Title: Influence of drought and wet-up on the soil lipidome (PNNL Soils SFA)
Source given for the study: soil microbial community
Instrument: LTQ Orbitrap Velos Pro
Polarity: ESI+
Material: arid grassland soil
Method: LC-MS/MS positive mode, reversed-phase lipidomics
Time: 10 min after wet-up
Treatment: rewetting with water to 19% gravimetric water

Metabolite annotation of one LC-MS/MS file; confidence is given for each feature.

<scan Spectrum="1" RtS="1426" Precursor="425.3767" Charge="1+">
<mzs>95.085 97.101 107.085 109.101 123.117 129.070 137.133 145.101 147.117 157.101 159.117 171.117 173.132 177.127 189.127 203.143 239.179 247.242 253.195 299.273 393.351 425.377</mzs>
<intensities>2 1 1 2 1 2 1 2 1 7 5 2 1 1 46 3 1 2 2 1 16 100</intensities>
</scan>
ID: Composition C30H49O+; not identified further. Likely class: Steroids and steroid derivatives.
Peak assignments: 95.085 C7H11+ | 129.070 C10H9+ | 145.101 C11H13+ | 157.101 C12H13+ | 159.117 C12H15+ | 171.117 C13H15+ | 189.127 C13H17O+ | 203.143 C14H19O+ | 253.195 C19H25+ | 393.351 C29H45+ (loss of CH4O) | 425.377 C30H49O+ precursor

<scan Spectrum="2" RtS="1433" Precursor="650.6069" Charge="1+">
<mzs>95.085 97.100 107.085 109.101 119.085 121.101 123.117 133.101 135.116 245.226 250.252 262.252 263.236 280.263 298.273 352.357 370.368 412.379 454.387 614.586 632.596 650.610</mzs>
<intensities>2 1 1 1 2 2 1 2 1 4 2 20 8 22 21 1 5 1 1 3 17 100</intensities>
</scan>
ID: Composition C41H80NO4+; not identified further.
Peak assignments: 95.085 C7H11+ | 97.100 C7H13+ | 107.085 C8H11+ | 109.101 C8H13+ | 119.085 C9H11+ | 121.101 C9H13+ | 123.117 C9H15+ | 133.101 C10H13+ | 135.116 C10H15+ | 245.226 C18H29+ | 250.252 C17H32N+ | 262.252 C18H32N+ | 263.236 C18H31O+ | 280.263 C18H34NO+ | 298.273 C18H36NO2+ | 352.357 C23H46NO+ | 370.368 C23H48NO2+ | 412.379 C25H50NO3+ | 454.387 C27H52NO4+ | 614.586 C41H76NO2+ (loss of 2 H2O) | 632.596 C41H78NO3+ (loss of H2O) | 650.610 C41H80NO4+ precursor

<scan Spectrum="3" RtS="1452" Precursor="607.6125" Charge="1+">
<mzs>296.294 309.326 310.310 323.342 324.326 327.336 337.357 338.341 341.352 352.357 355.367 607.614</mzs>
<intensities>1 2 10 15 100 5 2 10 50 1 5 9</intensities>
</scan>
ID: C39H79N2O2+; most likely C39H78N2O2 as [M+H]+. No structure assigned.
Ranked candidates for C39H78N2O2 [M+H]+: N-[3-(octadecanoylamino)propyl]octadecanamide, CCCCCCCCCCCCCCCCCC(=O)NCCCNC(=O)CCCCCCCCCCCCCCCCC 0.13 | not listed 0.87
Peak assignments: 310.310 C20H40NO+ | 323.342 C21H43N2+ | 324.326 C21H42NO+ | 327.336 C20H43N2O+ | 338.341 C22H44NO+ | 341.352 C21H45N2O+ | 355.367 C22H47N2O+ | 607.614 C39H79N2O2+ precursor

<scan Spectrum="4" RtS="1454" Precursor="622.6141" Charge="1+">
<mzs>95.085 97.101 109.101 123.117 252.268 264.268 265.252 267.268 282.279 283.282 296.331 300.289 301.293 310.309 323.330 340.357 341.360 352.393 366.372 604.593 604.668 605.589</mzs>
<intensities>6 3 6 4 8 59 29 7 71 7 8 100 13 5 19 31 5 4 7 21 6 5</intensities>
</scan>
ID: Lipid: Cer 18:1;O2/22:0 (C40H79NO3, [M+H]+). Double-bond positions are not determined.
Peak assignments: 95.085 C7H11+ | 109.101 C8H13+ | 252.268 C17H34N+ | 264.268 C18H34N+ | 265.252 C18H33O+ | 267.268 C18H35O+ | 282.279 C18H36NO+ | 296.331 C20H42N+ | 300.289 C18H38NO2+ | 310.309 C20H40NO+ | 323.330 C22H43O+ | 340.357 C22H46NO+ | 352.393 C24H50N+ | 366.372 C24H48NO+

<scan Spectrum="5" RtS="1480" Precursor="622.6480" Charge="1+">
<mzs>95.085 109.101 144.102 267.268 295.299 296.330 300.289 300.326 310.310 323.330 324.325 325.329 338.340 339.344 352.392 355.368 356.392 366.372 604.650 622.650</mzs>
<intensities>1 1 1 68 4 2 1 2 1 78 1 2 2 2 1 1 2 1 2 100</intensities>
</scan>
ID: Tentative composition C41H84NO2+.
Peak assignments: 267.268 C18H35O+ | 295.299 C20H39O+ | 323.330 C22H43O+ | 622.650 C41H84NO2+ precursor

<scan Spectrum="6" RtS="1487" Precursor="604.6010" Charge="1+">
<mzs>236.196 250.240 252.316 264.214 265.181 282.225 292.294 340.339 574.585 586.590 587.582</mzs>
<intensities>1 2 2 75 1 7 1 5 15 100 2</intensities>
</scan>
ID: Composition C40H78NO2+; not identified further.
Ranked candidates for C40H77NO2 [M+H]+: N-[(E,2S,3R)-3-hydroxyoctadec-4-en-2-yl]docos-13-enamide, CCCCCCCCC=CCCCCCCCCCCCC(=O)NC(C)C(O)C=CCCCCCCCCCCCCC 0.11 | not listed 0.89
Peak assignments: 586.590 C40H76NO+ (loss of H2O)

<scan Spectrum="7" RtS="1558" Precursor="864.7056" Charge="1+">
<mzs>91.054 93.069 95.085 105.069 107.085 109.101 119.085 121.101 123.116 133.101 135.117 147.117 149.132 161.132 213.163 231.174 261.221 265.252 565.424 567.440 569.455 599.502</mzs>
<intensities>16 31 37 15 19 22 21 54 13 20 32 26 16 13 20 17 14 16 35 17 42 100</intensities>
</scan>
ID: Level 3: TG 52:8 | C55H90O6 | [M+NH4]+. Only the total of carbons and double bonds is known.
Peak assignments: 91.054 C7H7+ | 93.069 C7H9+ | 95.085 C7H11+ | 105.069 C8H9+ | 107.085 C8H11+ | 109.101 C8H13+ | 119.085 C9H11+ | 121.101 C9H13+ | 123.116 C9H15+ | 133.101 C10H13+ | 135.117 C10H15+ | 147.117 C11H15+ | 149.132 C11H17+ | 161.132 C12H17+ | 213.163 C16H21+ | 231.174 C16H23O+ | 261.221 C18H29O+ | 265.252 C18H33O+ | 565.424 C37H57O4+ | 567.440 C37H59O4+ | 569.455 C37H61O4+ | 599.502 C39H67O4+

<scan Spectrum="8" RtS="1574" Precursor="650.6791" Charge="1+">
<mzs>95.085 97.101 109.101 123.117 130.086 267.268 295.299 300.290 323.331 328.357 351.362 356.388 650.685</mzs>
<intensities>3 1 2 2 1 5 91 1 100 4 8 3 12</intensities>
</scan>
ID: Tentative composition C43H88NO2+.
Peak assignments: 267.268 C18H35O+ | 295.299 C20H39O+ | 323.331 C22H43O+ | 351.362 C24H47O+ | 650.685 C43H88NO2+ precursor
